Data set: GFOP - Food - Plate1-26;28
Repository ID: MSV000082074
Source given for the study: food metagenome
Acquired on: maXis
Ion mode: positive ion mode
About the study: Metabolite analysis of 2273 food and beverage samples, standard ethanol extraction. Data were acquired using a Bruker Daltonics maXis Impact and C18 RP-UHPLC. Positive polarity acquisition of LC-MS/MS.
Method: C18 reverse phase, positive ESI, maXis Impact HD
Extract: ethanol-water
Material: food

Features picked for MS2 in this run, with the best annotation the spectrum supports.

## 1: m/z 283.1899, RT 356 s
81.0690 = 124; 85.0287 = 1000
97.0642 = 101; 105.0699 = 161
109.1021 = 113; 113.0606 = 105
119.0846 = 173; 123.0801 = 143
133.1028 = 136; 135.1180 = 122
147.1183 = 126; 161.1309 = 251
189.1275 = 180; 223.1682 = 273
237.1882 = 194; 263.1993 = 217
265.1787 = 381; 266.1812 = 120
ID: Composition C16H27O4+; not identified further.
Chance of each structure for C16H26O4 [M+H]+: CC1CCC2C(C)C(C)OC3OC4(C)CCC1C32OO4 19%; something else 81%
Annotated peaks: 81.0690 C6H9+; 85.0287 C4H5O2+; 97.0642 C6H9O+; 105.0699 C8H9+; 119.0846 C9H11+; 123.0801 C8H11O+; 189.1275 C13H17O+ (C3H10O3 lost); 223.1682 C14H23O2+ (C2H4O2 lost); 265.1787 C16H25O3+ (H2O lost)

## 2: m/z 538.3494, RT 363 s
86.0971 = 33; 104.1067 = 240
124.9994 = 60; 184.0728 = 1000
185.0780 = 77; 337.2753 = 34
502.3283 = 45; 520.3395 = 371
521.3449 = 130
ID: Likely formula C26H52NO8P ([M+H]+, ion C26H53NO8P+).
Annotated peaks: 104.1067 C5H14NO+; 124.9994 C2H6O4P+; 184.0728 C5H15NO4P+; 502.3283 C26H49NO6P+ (2 H2O lost); 520.3395 C26H51NO7P+ (H2O lost)

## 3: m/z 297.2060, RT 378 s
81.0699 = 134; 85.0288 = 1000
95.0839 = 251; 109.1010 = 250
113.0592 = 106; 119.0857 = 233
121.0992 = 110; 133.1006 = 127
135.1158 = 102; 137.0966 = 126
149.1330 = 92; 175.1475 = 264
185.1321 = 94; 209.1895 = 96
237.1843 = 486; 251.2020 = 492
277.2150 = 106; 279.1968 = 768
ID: Composition C17H29O4+; not identified further.
Annotated peaks: 81.0699 C6H9+; 85.0288 C4H5O2+; 109.1010 C8H13+; 113.0592 C6H9O2+; 119.0857 C9H11+; 133.1006 C10H13+; 135.1158 C10H15+; 137.0966 C9H13O+; 149.1330 C11H17+; 175.1475 C13H19+; 185.1321 C14H17+; 209.1895 C14H25O+ (C3H4O3 lost); 237.1843 C15H25O2+ (C2H4O2 lost)
